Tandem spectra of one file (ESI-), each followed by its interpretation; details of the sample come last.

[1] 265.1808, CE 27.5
96.022 5 C5H4O2-•
96.960 3
123.009 19
124.017 34 C6H4O3-•
137.025 2 C7H5O3-
152.012 6
166.027 2
195.175 10 C13H23O- (C3H2O2 lost)
237.149 5
265.181 100 C16H25O3- (precursor)
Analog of Embelin (CCCCCCCCCCCC1=C(O)C(=O)C=C(O)C1=O); mass difference -27.9949, -CO. That gives C16H26O3 ([M-H]-). The link is tentative.

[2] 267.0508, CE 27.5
59.014 5 C2H3O2-
72.993 8 C2HO3-
105.071 5 C8H9-
133.066 11 C9H9O-
134.037 10
135.046 6 C8H7O2-
147.045 21 C9H7O2-
162.032 8
163.040 16 C9H7O3-
164.048 31 C9H8O3-•
167.035 4 C8H7O4-
177.056 9 C10H9O3- (C2H2O4 lost)
179.070 5
193.051 4 C10H9O4- (C2H2O3 lost)
206.022 17 C10H6O5-•
208.038 25 C10H8O5-•
221.045 100 C11H9O5- (CH2O2 lost)
223.061 24 C11H11O5- (CO2 lost)
249.040 35 C12H9O6- (H2O lost)
267.051 53 C12H11O7- (precursor)
Composition C12H11O7-; not identified further.

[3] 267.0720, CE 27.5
57.034 3 C3H5O-
59.014 23 C2H3O2-
71.014 30 C3H3O2-
72.993 3 C2HO3-
75.009 13 C2H3O3-
83.014 2 C4H3O2-
85.029 28 C4H5O2-
87.009 12 C3H3O3-
88.040 2
89.025 9 C3H5O3-
95.014 4 C5H3O2-
96.960 6
99.009 9 C4H3O3-
103.004 2 C3H3O4-
113.024 37 C5H5O3-
114.020 2
115.004 2 C4H3O4-
117.019 3 C4H5O4-
131.046 4
132.030 4
175.024 2 C6H7O6- (C3H8O3 lost)
207.051 2 C7H11O7- (C2H4O2 lost)
249.061 5 C9H13O8- (H2O lost)
267.072 100 C9H15O9- (precursor)
Ion C9H15O9-, likely [M-H]- of C9H16O9; structure open.
Possible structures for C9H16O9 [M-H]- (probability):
O=C(O)C1OC(OCC(O)CO)C(O)C(O)C1O (in silico) 0.06
O=C(O)C1OC(C(O)C(O)CO)C(O)C(O)C1O 0.05
O=C(O)C1OC(OC(CO)CO)C(O)C(O)C1O (in silico) 0.04
something else 0.85

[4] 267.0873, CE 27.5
59.014 4 C2H3O2-
123.045 7 C7H7O2-
137.024 16 C7H5O3-
139.040 5 C7H7O3-
151.040 12 C8H7O3-
163.076 11 C10H11O2-
167.035 47 C8H7O4-
177.055 6 C10H9O3- (C3H6O3 lost)
179.035 63 C9H7O4- (C4H8O2 lost)
180.042 4
190.064 7
191.071 60 C11H11O3- (C2H4O3 lost)
193.050 5 C10H9O4- (C3H6O2 lost)
205.087 5 C12H13O3- (CH2O3 lost)
207.066 7 C11H11O4- (C2H4O2 lost)
208.074 82 C11H12O4-•
224.069 4
235.061 7 C12H11O5- (CH4O lost)
252.064 71 C12H12O6-•
267.087 100 C13H15O6- (precursor)
Ion C13H15O6-, likely [M-H]- of C13H16O6; structure open.

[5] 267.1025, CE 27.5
167.144 4
197.061 5 C13H9O2- (C4H6O lost)
237.056 100 C15H9O3- (C2H6 lost)
238.059 5
251.072 10 C16H11O3- (CH4 lost)
252.079 49 C16H12O3-•
267.102 70 C17H15O3- (precursor)
Ion C17H15O3-, likely [M-H]- of C17H16O3; structure open.
Possible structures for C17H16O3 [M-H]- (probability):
4,4'-Dimethoxychalcone, COc1ccc(C=CC(=O)c2ccc(OC)cc2)cc1 0.20
3,4-Dimethoxychalcone, COc1ccc(C=CC(=O)c2ccccc2)cc1OC 0.05
something else 0.75

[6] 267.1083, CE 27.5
59.014 100 C2H3O2-
61.988 14
71.014 30 C3H3O2-
73.029 10 C3H5O2-
83.014 4 C4H3O2-
85.029 13 C4H5O2-
89.024 16 C3H5O3-
101.024 26 C4H5O3-
105.056 5 C4H9O3-
113.025 16 C5H5O3-
119.035 6 C4H7O4-
161.045 16 C6H9O5-
267.109 19 C10H19O8- (precursor)
Composition C10H19O8-; not identified further.

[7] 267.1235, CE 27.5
165.128 5 C11H17O-
167.144 100 C11H19O- (C3O4 lost)
223.134 4 C13H19O3- (CO2 lost)
239.129 19 C13H19O4- (CO lost)
267.124 15 C14H19O5- (precursor)
Best ion formula, uncertain: C14H19O5-.

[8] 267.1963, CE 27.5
57.034 1 C3H5O-
83.050 1 C5H7O-
99.082 2 C6H11O-
165.129 2 C11H17O-
167.108 1 C10H15O2-
195.176 2 C13H23O- (C3H4O2 lost)
223.206 1 C15H27O- (CO2 lost)
267.196 100 C16H27O3- (precursor)
Composition C16H27O3-; not identified further.

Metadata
Organism listed for the study: Ardisia japonica
Acquired on: Q Exactive
Project: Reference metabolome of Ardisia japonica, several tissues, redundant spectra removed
